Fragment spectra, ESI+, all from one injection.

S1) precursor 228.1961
MZ=55.055|INT=22 "C4H7+ (loss of C9H19NO2)"
MZ=67.055|INT=35 "C5H7+ (loss of C8H19NO2)"
MZ=69.071|INT=18 "C5H9+ (loss of C8H17NO2)"
MZ=81.070|INT=39 "C6H9+ (loss of C7H17NO2)"
MZ=83.086|INT=39 "C6H11+ (loss of C7H15NO2)"
MZ=95.086|INT=100 "C7H11+ (loss of C6H15NO2)"
MZ=97.102|INT=20 "C7H13+ (loss of C6H13NO2)"
MZ=109.102|INT=48 "C8H13+ (loss of C5H13NO2)"
MZ=175.148|INT=29 "C13H19+ (loss of 2 H2O + NH3)"
MZ=193.159|INT=13 "C13H21O+ (loss of H2O + NH3)"
-> Ion formula C13H26NO2+; adduct and structure open. Retention time: 855 s.

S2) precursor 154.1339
MZ=57.045|INT=36 "C2H5N2+ (loss of C6H11N)"
MZ=57.071|INT=21 "C4H9+ (loss of C4H7N3)"
MZ=71.061|INT=2
MZ=72.045|INT=2
MZ=81.045|INT=9 "C4H5N2+ (loss of C4H11N)"
MZ=98.072|INT=100 "C4H8N3+ (loss of C4H8)"
MZ=98.096|INT=1
MZ=122.072|INT=1
MZ=154.134|INT=5 "precursor"
-> Ion C8H16N3+, likely [M+H]+ of C8H15N3; structure open. Retention time: 828 s.

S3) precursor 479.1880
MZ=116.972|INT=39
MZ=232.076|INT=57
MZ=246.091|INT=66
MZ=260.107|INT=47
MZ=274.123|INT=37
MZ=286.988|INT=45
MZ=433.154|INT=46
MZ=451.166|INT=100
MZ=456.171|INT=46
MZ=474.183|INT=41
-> No confident match or formula. Retention time: 838 s.

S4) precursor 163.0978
MZ=54.035|INT=74 "C3H4N+ (loss of C5H7N3)"
MZ=81.045|INT=75 "C4H5N2+ (loss of C4H6N2)"
MZ=82.053|INT=7
MZ=95.061|INT=11 "C5H7N2+ (loss of C3H4N2)"
MZ=97.076|INT=3
MZ=122.072|INT=100 "C6H8N3+ (loss of C2H3N)"
MZ=123.079|INT=6
MZ=136.087|INT=40 "C7H10N3+ (loss of HCN)"
MZ=140.082|INT=8
MZ=163.098|INT=72 "precursor"
-> Ion formula C8H11N4+; adduct and structure open. Retention time: 832 s.

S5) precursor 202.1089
MZ=68.050|INT=3
MZ=79.030|INT=2
MZ=93.045|INT=5 "C5H5N2+ (loss of C5H7N3)"
MZ=95.061|INT=2
MZ=119.061|INT=3
MZ=120.055|INT=12 "C6H6N3+ (loss of C4H6N2)"
MZ=121.064|INT=2
MZ=161.082|INT=100 "C8H9N4+ (loss of C2H3N)"
MZ=179.093|INT=14
MZ=202.108|INT=10 "precursor"
-> Ion formula C10H12N5+; adduct and structure open. Retention time: 845 s.

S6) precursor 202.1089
MZ=68.050|INT=3
MZ=93.045|INT=4 "C5H5N2+ (loss of C5H7N3)"
MZ=96.045|INT=3
MZ=120.056|INT=11 "C6H6N3+ (loss of C4H6N2)"
MZ=121.063|INT=4
MZ=160.197|INT=3
MZ=161.082|INT=100 "C8H9N4+ (loss of C2H3N)"
MZ=174.135|INT=3
MZ=179.093|INT=14
MZ=202.108|INT=13 "precursor"
-> Ion formula C10H12N5+; adduct and structure open. Retention time: 851 s.

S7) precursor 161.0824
MZ=68.050|INT=50 "C4H6N+ (loss of C4H3N3)"
MZ=79.030|INT=30 "C4H3N2+ (loss of C4H6N2)"
MZ=93.045|INT=82 "C5H5N2+ (loss of C3H4N2)"
MZ=95.061|INT=18 "C5H7N2+ (loss of C3H2N2)"
MZ=96.045|INT=29
MZ=120.056|INT=98 "C6H6N3+ (loss of C2H3N)"
MZ=121.064|INT=30 "C6H7N3+•"
MZ=133.065|INT=60 "C7H7N3+•"
MZ=134.071|INT=23 "C7H8N3+ (loss of HCN)"
MZ=161.082|INT=100 "precursor"
-> Ion formula C8H9N4+; adduct and structure open. Retention time: 852 s.

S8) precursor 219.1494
MZ=69.071|INT=18 "C5H9+ (loss of C8H10N2O)"
MZ=84.081|INT=1
MZ=106.066|INT=14 "C7H8N+ (loss of C6H11NO)"
MZ=112.076|INT=80 "C6H10NO+ (loss of C7H9N)"
MZ=121.102|INT=1
MZ=134.060|INT=100 "C8H8NO+ (loss of C5H11N)"
MZ=172.942|INT=3
MZ=190.953|INT=3
MZ=203.143|INT=6
MZ=219.149|INT=14 "precursor"
-> Ion C13H19N2O+, likely [M+H]+ of C13H18N2O; structure open. Retention time: 842 s.
Ranked candidates for C13H18N2O [M+H]+: N-methyl-N-phenylpiperidine-1-carboxamide, CN(C(=O)N1CCCCC1)c1ccccc1 0.16; not listed 0.84

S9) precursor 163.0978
MZ=54.035|INT=76 "C3H4N+ (loss of C5H7N3)"
MZ=68.050|INT=3
MZ=81.045|INT=78 "C4H5N2+ (loss of C4H6N2)"
MZ=82.053|INT=7
MZ=95.061|INT=11 "C5H7N2+ (loss of C3H4N2)"
MZ=122.071|INT=100 "C6H8N3+ (loss of C2H3N)"
MZ=123.080|INT=5
MZ=136.087|INT=40 "C7H10N3+ (loss of HCN)"
MZ=140.082|INT=9
MZ=163.098|INT=74 "precursor"
-> Ion formula C8H11N4+; adduct and structure open. Retention time: 826 s.

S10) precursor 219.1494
MZ=69.070|INT=19 "C5H9+ (loss of C8H10N2O)"
MZ=84.081|INT=4
MZ=95.049|INT=5 "C6H7O+ (loss of C7H12N2)"
MZ=106.065|INT=10 "C7H8N+ (loss of C6H11NO)"
MZ=112.076|INT=71 "C6H10NO+ (loss of C7H9N)"
MZ=119.086|INT=7 "C9H11+ (loss of C4H8N2O)"
MZ=121.101|INT=7 "C9H13+ (loss of C4H6N2O)"
MZ=134.060|INT=100 "C8H8NO+ (loss of C5H11N)"
MZ=203.143|INT=40
MZ=219.150|INT=11 "precursor"
-> Ion C13H19N2O+, likely [M+H]+ of C13H18N2O; structure open. Retention time: 847 s.
Ranked candidates for C13H18N2O [M+H]+: N-methyl-N-phenylpiperidine-1-carboxamide, CN(C(=O)N1CCCCC1)c1ccccc1 0.16; not listed 0.84

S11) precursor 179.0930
MZ=56.014|INT=4
MZ=68.050|INT=7 "C4H6N+ (loss of C4H5N3O)"
MZ=72.045|INT=7 "C3H6NO+ (loss of C5H5N3)"
MZ=95.061|INT=34 "C5H7N2+ (loss of C3H4N2O)"
MZ=119.086|INT=4
MZ=120.056|INT=5 "C6H6N3+ (loss of C2H5NO)"
MZ=134.060|INT=9
MZ=137.082|INT=100 "C6H9N4+ (loss of C2H2O)"
MZ=155.975|INT=5
MZ=179.091|INT=10 "precursor"
-> Ion formula C8H11N4O+; adduct and structure open. Retention time: 855 s.

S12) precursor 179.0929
MZ=56.014|INT=6 "C2H2NO+ (loss of C6H9N3)"
MZ=68.050|INT=7 "C4H6N+ (loss of C4H5N3O)"
MZ=72.045|INT=6 "C3H6NO+ (loss of C5H5N3)"
MZ=95.061|INT=34 "C5H7N2+ (loss of C3H4N2O)"
MZ=97.040|INT=4 "C4H5N2O+ (loss of C4H6N2)"
MZ=110.072|INT=4 "C5H8N3+ (loss of C3H3NO)"
MZ=120.056|INT=4 "C6H6N3+ (loss of C2H5NO)"
MZ=134.060|INT=6
MZ=137.082|INT=100 "C6H9N4+ (loss of C2H2O)"
MZ=179.093|INT=11 "precursor"
-> Ion formula C8H11N4O+; adduct and structure open. Retention time: 850 s.

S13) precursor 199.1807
MZ=55.055|INT=11 "C4H7+ (loss of C7H16N2O)"
MZ=57.070|INT=5 "C4H9+ (loss of C7H14N2O)"
MZ=69.071|INT=20 "C5H9+ (loss of C6H14N2O)"
MZ=71.050|INT=4
MZ=72.045|INT=9 "C3H6NO+ (loss of C8H17N)"
MZ=74.097|INT=100 "C4H12N+ (loss of C7H11NO)"
MZ=83.086|INT=16 "C6H11+ (loss of C5H12N2O)"
MZ=97.102|INT=6 "C7H13+ (loss of C4H10N2O)"
MZ=100.076|INT=30 "C5H10NO+ (loss of C6H13N)"
MZ=199.181|INT=25 "precursor"
-> Ion formula C11H23N2O+; adduct and structure open. Class: Organic carbonic acids and derivatives. Possibly formed in the source. Retention time: 850 s.

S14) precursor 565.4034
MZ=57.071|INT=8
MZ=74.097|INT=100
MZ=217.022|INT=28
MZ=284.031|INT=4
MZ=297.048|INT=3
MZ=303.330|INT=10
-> No annotation. Retention time: 826 s.

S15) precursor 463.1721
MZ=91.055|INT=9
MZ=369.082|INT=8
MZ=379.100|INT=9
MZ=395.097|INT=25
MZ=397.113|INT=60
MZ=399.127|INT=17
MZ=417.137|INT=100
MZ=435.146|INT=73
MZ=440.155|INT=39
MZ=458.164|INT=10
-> No annotation. Retention time: 840 s.

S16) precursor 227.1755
MZ=69.070|INT=5 "C5H9+ (loss of C7H14N2O2)"
MZ=72.045|INT=6 "C3H6NO+ (loss of C9H17NO)"
MZ=86.097|INT=100 "C5H12N+ (loss of C7H11NO2)"
MZ=95.086|INT=4
MZ=114.092|INT=15 "C6H12NO+ (loss of C6H11NO)"
MZ=154.159|INT=14 "C10H20N+ (loss of C2H3NO2)"
MZ=182.154|INT=25 "C11H20NO+ (loss of CH3NO)"
MZ=199.180|INT=10 "C11H23N2O+ (loss of CO)"
MZ=217.213|INT=11
MZ=227.176|INT=29 "precursor"
-> Ion formula C12H23N2O2+; adduct and structure open. Class: Carboxylic acids and derivatives. Retention time: 843 s.

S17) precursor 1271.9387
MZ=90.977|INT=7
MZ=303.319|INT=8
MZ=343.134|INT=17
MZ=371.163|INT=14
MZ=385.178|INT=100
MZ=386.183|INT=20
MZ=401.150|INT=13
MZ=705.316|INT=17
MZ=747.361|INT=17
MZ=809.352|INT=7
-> Not annotated. Retention time: 837 s.

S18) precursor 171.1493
MZ=55.055|INT=12 "C4H7+ (loss of C5H12N2O)"
MZ=57.071|INT=27 "C4H9+ (loss of C5H10N2O)"
MZ=69.071|INT=8 "C5H9+ (loss of C4H10N2O)"
MZ=72.045|INT=86 "C3H6NO+ (loss of C6H13N)"
MZ=73.029|INT=25
MZ=83.086|INT=29 "C6H11+ (loss of C3H8N2O)"
MZ=89.071|INT=100 "C3H9N2O+ (loss of C6H10)"
MZ=101.060|INT=6
MZ=147.969|INT=5
MZ=171.150|INT=72 "precursor"
-> Ion C9H19N2O+, likely [M+H]+ of C9H18N2O; structure open. Retention time: 842 s.
Ranked candidates for C9H18N2O [M+H]+: 3-Cyclohexyl-1,1-dimethylurea, CN(C)C(=O)NC1CCCCC1 0.35; not listed 0.65

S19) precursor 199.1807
MZ=55.055|INT=11 "C4H7+ (loss of C7H16N2O)"
MZ=57.071|INT=6 "C4H9+ (loss of C7H14N2O)"
MZ=69.070|INT=18 "C5H9+ (loss of C6H14N2O)"
MZ=72.045|INT=6 "C3H6NO+ (loss of C8H17N)"
MZ=74.097|INT=100 "C4H12N+ (loss of C7H11NO)"
MZ=81.070|INT=3
MZ=83.086|INT=16 "C6H11+ (loss of C5H12N2O)"
MZ=97.102|INT=7 "C7H13+ (loss of C4H10N2O)"
MZ=100.076|INT=28 "C5H10NO+ (loss of C6H13N)"
MZ=199.181|INT=20 "precursor"
-> Ion formula C11H23N2O+; adduct and structure open. Class: Organic carbonic acids and derivatives. Possibly formed in the source. Retention time: 843 s.

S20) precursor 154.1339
MZ=57.045|INT=39 "C2H5N2+ (loss of C6H11N)"
MZ=57.071|INT=23 "C4H9+ (loss of C4H7N3)"
MZ=71.061|INT=2
MZ=72.045|INT=2
MZ=81.045|INT=9 "C4H5N2+ (loss of C4H11N)"
MZ=98.072|INT=100 "C4H8N3+ (loss of C4H8)"
MZ=98.096|INT=2
MZ=122.071|INT=2
MZ=154.133|INT=5 "precursor"
-> Ion C8H16N3+, likely [M+H]+ of C8H15N3; structure open. Retention time: 834 s.

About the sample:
Mass spectrometer: Q Exactive HF
Preparation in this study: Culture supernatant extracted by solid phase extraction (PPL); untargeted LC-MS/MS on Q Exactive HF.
Run details: material: culture supernatant; extract: solid phase extraction (PPL)
Dataset: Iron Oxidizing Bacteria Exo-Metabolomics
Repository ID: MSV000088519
